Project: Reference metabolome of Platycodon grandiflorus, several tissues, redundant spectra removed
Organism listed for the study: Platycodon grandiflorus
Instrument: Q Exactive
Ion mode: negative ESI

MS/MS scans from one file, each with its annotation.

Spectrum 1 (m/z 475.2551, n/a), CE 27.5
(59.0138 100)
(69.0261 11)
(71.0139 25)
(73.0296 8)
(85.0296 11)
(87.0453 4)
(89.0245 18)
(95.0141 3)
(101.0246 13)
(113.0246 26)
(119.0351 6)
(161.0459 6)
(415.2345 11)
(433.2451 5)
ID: The ion is C23H39O10-.
Peaks: 59.0138: C2H3O2-; 71.0139: C3H3O2-; 73.0296: C3H5O2-; 85.0296: C4H5O2-; 89.0245: C3H5O3-; 101.0246: C4H5O3-; 113.0246: C5H5O3-; 119.0351: C4H7O4-; 161.0459: C6H9O5-; 415.2345: C21H35O8- loss of C2H4O2; 433.2451: C21H37O9- loss of C2H2O

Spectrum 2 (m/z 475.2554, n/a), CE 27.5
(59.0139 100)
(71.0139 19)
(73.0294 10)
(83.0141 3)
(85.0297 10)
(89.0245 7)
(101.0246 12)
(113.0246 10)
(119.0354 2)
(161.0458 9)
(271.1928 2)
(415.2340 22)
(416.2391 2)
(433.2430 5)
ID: The ion is C23H39O10-.
Peaks: 59.0139: C2H3O2-; 71.0139: C3H3O2-; 73.0294: C3H5O2-; 85.0297: C4H5O2-; 89.0245: C3H5O3-; 101.0246: C4H5O3-; 113.0246: C5H5O3-; 161.0458: C6H9O5-; 415.2340: C21H35O8- loss of C2H4O2

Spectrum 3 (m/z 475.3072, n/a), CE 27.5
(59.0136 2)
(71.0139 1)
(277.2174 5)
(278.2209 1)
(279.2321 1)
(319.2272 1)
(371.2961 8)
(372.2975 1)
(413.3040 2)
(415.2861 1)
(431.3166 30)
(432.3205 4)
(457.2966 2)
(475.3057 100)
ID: C28H43O6-; most likely C28H44O6 as [M-H]-. No structure assigned. Likely class: Steroids and steroid derivatives.
Peaks: 59.0136: C2H3O2-; 277.2174: C18H29O2-; 371.2961: C25H39O2-; 431.3166: C27H43O4- loss of CO2; 457.2966: C28H41O5- loss of H2O; 475.3057: C28H43O6- (precursor)

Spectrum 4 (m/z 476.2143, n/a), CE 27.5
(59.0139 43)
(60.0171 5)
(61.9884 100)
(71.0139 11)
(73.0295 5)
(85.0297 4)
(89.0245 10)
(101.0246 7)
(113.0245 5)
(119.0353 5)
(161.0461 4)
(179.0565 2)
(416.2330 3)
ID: The ion is best explained as C21H34NO11-.
Peaks: 59.0139: C2H3O2-; 71.0139: C3H3O2-; 73.0295: C3H5O2-; 89.0245: C3H5O3-; 101.0246: C4H5O3-; 113.0245: C5H5O3-; 119.0353: C4H7O4-

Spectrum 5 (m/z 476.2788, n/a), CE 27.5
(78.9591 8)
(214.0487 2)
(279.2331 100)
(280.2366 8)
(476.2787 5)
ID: lysophosphatidylethanolamine; LPE 18:2; C23H44NO7P; [M-H]-. The chain is known only by its carbons and double bonds.
Peaks: 78.9591: O3P-; 279.2331: C18H31O2-; 476.2787: C23H43NO7P- (precursor)

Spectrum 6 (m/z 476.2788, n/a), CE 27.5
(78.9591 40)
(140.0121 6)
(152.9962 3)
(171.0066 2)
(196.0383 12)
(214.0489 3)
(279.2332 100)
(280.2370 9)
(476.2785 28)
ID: [M-H]- of LPE 18:2, C23H44NO7P (rule-based lipid annotation).
Peaks: 78.9591: O3P-; 140.0121: C2H7NO4P-; 196.0383: C5H11NO5P-; 279.2332: C18H31O2-; 476.2785: C23H43NO7P- (precursor)

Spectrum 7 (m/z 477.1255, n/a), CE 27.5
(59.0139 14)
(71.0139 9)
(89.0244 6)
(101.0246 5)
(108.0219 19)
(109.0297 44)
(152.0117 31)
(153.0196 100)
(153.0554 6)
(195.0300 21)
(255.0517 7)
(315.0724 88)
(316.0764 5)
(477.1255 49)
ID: C19H25O14-; most likely C19H26O14 as [M-H]-. No structure assigned.
Peaks: 59.0139: C2H3O2-; 71.0139: C3H3O2-; 89.0244: C3H5O3-; 101.0246: C4H5O3-; 108.0219: C6H4O2-•; 109.0297: C6H5O2-; 152.0117: C7H4O4-•; 153.0196: C7H5O4-; 153.0554: C8H9O3-; 195.0300: C9H7O5-; 255.0517: C11H11O7-; 315.0724: C13H15O9-; 477.1255: C19H25O14- (precursor)

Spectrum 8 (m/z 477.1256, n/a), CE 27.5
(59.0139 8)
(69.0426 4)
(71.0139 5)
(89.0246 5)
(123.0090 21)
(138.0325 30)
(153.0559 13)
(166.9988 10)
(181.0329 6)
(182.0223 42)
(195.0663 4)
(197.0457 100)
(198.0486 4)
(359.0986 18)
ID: C19H25O14-; most likely C19H26O14 as [M-H]-. No structure assigned. Likely class: Tannins.
Peaks: 59.0139: C2H3O2-; 71.0139: C3H3O2-; 89.0246: C3H5O3-; 138.0325: C7H6O3-•; 153.0559: C8H9O3-; 182.0223: C8H6O5-•; 197.0457: C9H9O5-; 359.0986: C15H19O10-

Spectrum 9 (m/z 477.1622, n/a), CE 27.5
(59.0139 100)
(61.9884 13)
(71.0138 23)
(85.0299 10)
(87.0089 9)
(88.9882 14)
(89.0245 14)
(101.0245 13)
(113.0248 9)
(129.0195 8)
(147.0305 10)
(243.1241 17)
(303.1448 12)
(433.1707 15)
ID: The ion is C20H29O13-.
Peaks: 59.0139: C2H3O2-; 71.0138: C3H3O2-; 85.0299: C4H5O2-; 87.0089: C3H3O3-; 88.9882: C2HO4-; 89.0245: C3H5O3-; 101.0245: C4H5O3-; 113.0248: C5H5O3-; 129.0195: C5H5O4-; 147.0305: C5H7O5-; 243.1241: C12H19O5-; 303.1448: C14H23O7-

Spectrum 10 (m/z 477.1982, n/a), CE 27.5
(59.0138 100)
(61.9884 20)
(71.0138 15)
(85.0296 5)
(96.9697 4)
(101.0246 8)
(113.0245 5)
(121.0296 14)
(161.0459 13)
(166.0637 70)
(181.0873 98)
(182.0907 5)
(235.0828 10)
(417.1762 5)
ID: The ion is C21H33O12-.
Peaks: 59.0138: C2H3O2-; 71.0138: C3H3O2-; 85.0296: C4H5O2-; 101.0246: C4H5O3-; 113.0245: C5H5O3-; 121.0296: C7H5O2-; 161.0459: C6H9O5-; 166.0637: C9H10O3-•; 181.0873: C10H13O3-; 235.0828: C9H15O7-

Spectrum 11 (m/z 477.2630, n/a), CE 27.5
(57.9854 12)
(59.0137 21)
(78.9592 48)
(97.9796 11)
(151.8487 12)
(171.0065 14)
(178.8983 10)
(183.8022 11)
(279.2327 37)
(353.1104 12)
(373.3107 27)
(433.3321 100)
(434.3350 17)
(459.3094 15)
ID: No confident match or formula.

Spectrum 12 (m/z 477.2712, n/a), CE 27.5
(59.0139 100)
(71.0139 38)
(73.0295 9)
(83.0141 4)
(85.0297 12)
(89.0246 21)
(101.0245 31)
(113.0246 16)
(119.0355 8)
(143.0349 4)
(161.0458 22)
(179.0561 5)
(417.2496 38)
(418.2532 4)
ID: The ion is C23H41O10-. Likely class: Prenol lipids.
Peaks: 59.0139: C2H3O2-; 71.0139: C3H3O2-; 73.0295: C3H5O2-; 83.0141: C4H3O2-; 85.0297: C4H5O2-; 89.0246: C3H5O3-; 101.0245: C4H5O3-; 113.0246: C5H5O3-; 119.0355: C4H7O4-; 161.0458: C6H9O5-; 179.0561: C6H11O6-; 417.2496: C21H37O8- loss of C2H4O2

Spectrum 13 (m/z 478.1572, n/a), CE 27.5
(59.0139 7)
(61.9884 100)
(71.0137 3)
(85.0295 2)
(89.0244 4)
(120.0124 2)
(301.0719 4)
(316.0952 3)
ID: The ion is best explained as C19H28NO13-.
Peaks: 59.0139: C2H3O2-; 301.0719: C16H13O6-

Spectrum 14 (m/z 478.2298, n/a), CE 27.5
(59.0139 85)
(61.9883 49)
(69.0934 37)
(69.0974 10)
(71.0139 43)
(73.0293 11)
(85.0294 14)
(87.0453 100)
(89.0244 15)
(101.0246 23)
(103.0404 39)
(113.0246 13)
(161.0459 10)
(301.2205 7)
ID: Level 4: C21H36NO11-.
Peaks: 59.0139: C2H3O2-; 71.0139: C3H3O2-; 73.0293: C3H5O2-; 85.0294: C4H5O2-; 87.0453: C4H7O2-; 89.0244: C3H5O3-; 101.0246: C4H5O3-; 103.0404: C4H7O3-; 113.0246: C5H5O3-; 161.0459: C6H9O5-

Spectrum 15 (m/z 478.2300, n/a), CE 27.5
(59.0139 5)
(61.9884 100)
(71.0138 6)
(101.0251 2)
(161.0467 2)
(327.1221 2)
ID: No confident match or formula.

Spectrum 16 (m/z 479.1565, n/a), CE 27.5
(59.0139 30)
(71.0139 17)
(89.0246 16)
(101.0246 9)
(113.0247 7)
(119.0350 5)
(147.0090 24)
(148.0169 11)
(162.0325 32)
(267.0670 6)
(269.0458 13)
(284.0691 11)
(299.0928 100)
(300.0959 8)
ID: C23H27O11-; most likely C23H28O11 as [M-H]-. No structure assigned.
Peaks: 59.0139: C2H3O2-; 71.0139: C3H3O2-; 89.0246: C3H5O3-; 101.0246: C4H5O3-; 113.0247: C5H5O3-; 119.0350: C4H7O4-; 162.0325: C9H6O3-•; 267.0670: C16H11O4-; 269.0458: C15H9O5-; 284.0691: C16H12O5-•; 299.0928: C17H15O5-

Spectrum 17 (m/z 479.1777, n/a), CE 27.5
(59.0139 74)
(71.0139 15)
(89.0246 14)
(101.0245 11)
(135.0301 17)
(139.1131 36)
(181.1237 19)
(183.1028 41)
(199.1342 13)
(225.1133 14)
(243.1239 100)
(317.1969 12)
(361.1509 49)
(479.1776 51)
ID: The ion is C20H31O13-.
Peaks: 59.0139: C2H3O2-; 71.0139: C3H3O2-; 89.0246: C3H5O3-; 101.0245: C4H5O3-; 135.0301: C4H7O5-; 139.1131: C9H15O-; 181.1237: C11H17O2-; 183.1028: C10H15O3-; 199.1342: C11H19O3-; 225.1133: C12H17O4-; 243.1239: C12H19O5-; 317.1969: C16H29O6-; 361.1509: C16H25O9-; 479.1776: C20H31O13- (precursor)

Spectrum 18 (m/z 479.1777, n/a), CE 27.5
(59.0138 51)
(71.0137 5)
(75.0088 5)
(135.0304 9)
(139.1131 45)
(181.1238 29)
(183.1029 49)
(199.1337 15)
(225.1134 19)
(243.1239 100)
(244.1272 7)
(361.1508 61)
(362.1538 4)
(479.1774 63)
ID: The ion is C20H31O13-.
Peaks: 59.0138: C2H3O2-; 71.0137: C3H3O2-; 75.0088: C2H3O3-; 135.0304: C4H7O5-; 139.1131: C9H15O-; 181.1238: C11H17O2-; 183.1029: C10H15O3-; 199.1337: C11H19O3-; 225.1134: C12H17O4-; 243.1239: C12H19O5-; 361.1508: C16H25O9-; 479.1774: C20H31O13- (precursor)

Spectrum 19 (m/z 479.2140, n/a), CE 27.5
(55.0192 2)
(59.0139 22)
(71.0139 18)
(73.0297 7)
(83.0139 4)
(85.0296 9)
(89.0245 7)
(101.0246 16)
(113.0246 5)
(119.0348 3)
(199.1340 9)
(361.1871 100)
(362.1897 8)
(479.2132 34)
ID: The ion is C21H35O12-.
Peaks: 59.0139: C2H3O2-; 71.0139: C3H3O2-; 73.0297: C3H5O2-; 83.0139: C4H3O2-; 85.0296: C4H5O2-; 89.0245: C3H5O3-; 101.0246: C4H5O3-; 113.0246: C5H5O3-; 199.1340: C11H19O3-; 361.1871: C17H29O8-; 479.2132: C21H35O12- (precursor)

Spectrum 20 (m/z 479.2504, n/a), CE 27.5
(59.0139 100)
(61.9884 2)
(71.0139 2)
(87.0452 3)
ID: The ion is C22H39O11-.
Peaks: 59.0139: C2H3O2-

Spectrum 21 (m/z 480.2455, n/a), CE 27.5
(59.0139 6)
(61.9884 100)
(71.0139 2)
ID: The ion is best explained as C21H38NO11-.
Peaks: 59.0139: C2H3O2-

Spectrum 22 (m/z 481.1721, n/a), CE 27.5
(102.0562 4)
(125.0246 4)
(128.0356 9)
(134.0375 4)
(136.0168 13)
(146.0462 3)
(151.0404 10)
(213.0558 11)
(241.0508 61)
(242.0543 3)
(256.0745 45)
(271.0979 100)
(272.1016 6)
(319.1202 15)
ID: C23H29O11-; most likely C23H30O11 as [M-H]-. No structure assigned. Likely class: Stilbenes.
Peaks: 136.0168: C7H4O3-•; 151.0404: C8H7O3-; 213.0558: C13H9O3-; 241.0508: C14H9O4-; 256.0745: C15H12O4-•; 271.0979: C16H15O4-; 319.1202: C17H19O6-
Structure candidates for C23H30O11 [M-H]-, most likely first: 0.19 COc1cc(C(CO)C(O)c2ccc(OC3OC(CO)C(O)C(O)C3O)c(OC)c2)ccc1O; 0.07 COc1cc(C(O)C(CO)c2ccc(OC3OC(CO)C(O)C(O)C3O)c(OC)c2)ccc1O (in silico); 0.74 other

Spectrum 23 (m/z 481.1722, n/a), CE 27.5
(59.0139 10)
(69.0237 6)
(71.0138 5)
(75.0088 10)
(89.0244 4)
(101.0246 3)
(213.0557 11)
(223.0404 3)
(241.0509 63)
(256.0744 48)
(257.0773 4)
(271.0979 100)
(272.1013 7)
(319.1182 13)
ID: C23H29O11-; most likely C23H30O11 as [M-H]-. No structure assigned. Likely class: Stilbenes.
Peaks: 59.0139: C2H3O2-; 71.0138: C3H3O2-; 75.0088: C2H3O3-; 89.0244: C3H5O3-; 213.0557: C13H9O3-; 241.0509: C14H9O4-; 256.0744: C15H12O4-•; 271.0979: C16H15O4-
Structure candidates for C23H30O11 [M-H]-, most likely first: 0.19 COc1cc(C(CO)C(O)c2ccc(OC3OC(CO)C(O)C(O)C3O)c(OC)c2)ccc1O; 0.07 COc1cc(C(O)C(CO)c2ccc(OC3OC(CO)C(O)C(O)C3O)c(OC)c2)ccc1O (in silico); 0.74 other

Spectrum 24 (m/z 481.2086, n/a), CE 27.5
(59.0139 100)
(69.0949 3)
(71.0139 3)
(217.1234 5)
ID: Tentative composition C24H33O10-.
Peaks: 59.0139: C2H3O2-; 217.1234: C14H17O2-

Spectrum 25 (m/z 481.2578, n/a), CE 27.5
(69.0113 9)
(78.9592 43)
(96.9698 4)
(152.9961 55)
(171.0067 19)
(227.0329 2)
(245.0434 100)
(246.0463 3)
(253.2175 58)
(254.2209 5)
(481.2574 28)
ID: Lipid: LPG 16:1 (C22H43O9P, [M-H]-).
Peaks: 78.9592: O3P-; 152.9961: C3H6O5P-; 171.0067: C3H8O6P-; 245.0434: C6H14O8P-; 253.2175: C16H29O2-; 481.2574: C22H42O9P- (precursor)

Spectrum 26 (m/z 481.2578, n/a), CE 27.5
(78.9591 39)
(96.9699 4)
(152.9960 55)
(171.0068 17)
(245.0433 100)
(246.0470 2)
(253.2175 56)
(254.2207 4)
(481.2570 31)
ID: lysophosphatidylglycerol; LPG 16:1; C22H43O9P; [M-H]-.
Peaks: 78.9591: O3P-; 96.9699: H2O4P-; 152.9960: C3H6O5P-; 171.0068: C3H8O6P-; 245.0433: C6H14O8P-; 253.2175: C16H29O2-; 481.2570: C22H42O9P- (precursor)

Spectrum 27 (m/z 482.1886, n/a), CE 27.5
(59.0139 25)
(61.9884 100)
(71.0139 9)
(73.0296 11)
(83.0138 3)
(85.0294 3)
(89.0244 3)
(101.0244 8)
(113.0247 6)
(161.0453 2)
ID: Precursor ion composition C19H32NO13-; no structure assigned.
Peaks: 59.0139: C2H3O2-; 71.0139: C3H3O2-; 73.0296: C3H5O2-; 101.0244: C4H5O3-; 113.0247: C5H5O3-

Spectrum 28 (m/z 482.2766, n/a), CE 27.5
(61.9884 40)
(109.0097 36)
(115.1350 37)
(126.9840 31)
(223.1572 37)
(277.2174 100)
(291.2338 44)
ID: Unassigned.

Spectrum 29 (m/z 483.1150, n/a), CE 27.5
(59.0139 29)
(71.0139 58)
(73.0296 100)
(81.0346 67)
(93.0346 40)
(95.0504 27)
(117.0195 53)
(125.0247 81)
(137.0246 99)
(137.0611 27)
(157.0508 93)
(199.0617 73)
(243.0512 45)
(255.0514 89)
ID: Tentative composition C21H23O13-.
Peaks: 59.0139: C2H3O2-; 71.0139: C3H3O2-; 73.0296: C3H5O2-; 81.0346: C5H5O-; 93.0346: C6H5O-; 95.0504: C6H7O-; 117.0195: C4H5O4-; 125.0247: C6H5O3-; 137.0246: C7H5O3-; 137.0611: C8H9O2-; 157.0508: C7H9O4-; 199.0617: C9H11O5-; 243.0512: C10H11O7-; 255.0514: C11H11O7-

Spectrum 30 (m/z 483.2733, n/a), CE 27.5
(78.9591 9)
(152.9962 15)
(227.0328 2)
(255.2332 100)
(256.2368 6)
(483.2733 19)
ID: LPG 16:0, C22H45O9P, [M-H]-; lysophosphatidylglycerol by its class-specific fragments.
Peaks: 78.9591: O3P-; 152.9962: C3H6O5P-; 255.2332: C16H31O2-; 483.2733: C22H44O9P- (precursor)

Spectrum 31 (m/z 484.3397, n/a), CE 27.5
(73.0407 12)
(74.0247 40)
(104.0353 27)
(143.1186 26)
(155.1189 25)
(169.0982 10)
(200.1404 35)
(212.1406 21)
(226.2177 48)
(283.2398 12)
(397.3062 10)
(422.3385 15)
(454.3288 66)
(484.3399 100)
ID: C25H46N3O6-; most likely C25H47N3O6 as [M-H]-. No structure assigned. Likely class: Polypeptides.
Peaks: 73.0407: C2H5N2O-; 74.0247: C2H4NO2-; 104.0353: C3H6NO3-; 143.1186: C7H15N2O-; 155.1189: C8H15N2O-; 169.0982: C8H13N2O2-; 200.1404: C9H18N3O2-; 212.1406: C10H18N3O2-; 226.2177: C14H28NO-; 283.2398: C16H31N2O2-; 422.3385: C24H44N3O3- loss of CH2O3; 454.3288: C24H44N3O5- loss of CH2O; 484.3399: C25H46N3O6- (precursor)

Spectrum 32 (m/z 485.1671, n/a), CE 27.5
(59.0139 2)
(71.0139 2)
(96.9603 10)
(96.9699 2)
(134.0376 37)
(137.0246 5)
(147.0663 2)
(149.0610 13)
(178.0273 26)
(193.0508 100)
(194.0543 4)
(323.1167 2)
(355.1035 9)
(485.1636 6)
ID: C22H29O12-; most likely C22H30O12 as [M-H]-. No structure assigned.
Peaks: 134.0376: C8H6O2-•; 137.0246: C7H5O3-; 149.0610: C9H9O2-; 178.0273: C9H6O4-•; 193.0508: C10H9O4-; 355.1035: C16H19O9-; 485.1636: C22H29O12- (precursor)

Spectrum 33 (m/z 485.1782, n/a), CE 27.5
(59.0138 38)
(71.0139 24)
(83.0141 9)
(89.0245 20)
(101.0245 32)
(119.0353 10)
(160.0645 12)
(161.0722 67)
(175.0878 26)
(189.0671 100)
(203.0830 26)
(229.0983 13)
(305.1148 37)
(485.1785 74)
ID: C21H29N2O11-; most likely C21H30N2O11 as [M-H]-. No structure assigned.
Peaks: 59.0138: C2H3O2-; 71.0139: C3H3O2-; 83.0141: C4H3O2-; 89.0245: C3H5O3-; 101.0245: C4H5O3-; 119.0353: C4H7O4-; 160.0645: C9H8N2O-•; 161.0722: C9H9N2O-; 175.0878: C10H11N2O-; 189.0671: C10H9N2O2-; 203.0830: C11H11N2O2-; 229.0983: C13H13N2O2-; 305.1148: C15H17N2O5-; 485.1785: C21H29N2O11- (precursor)
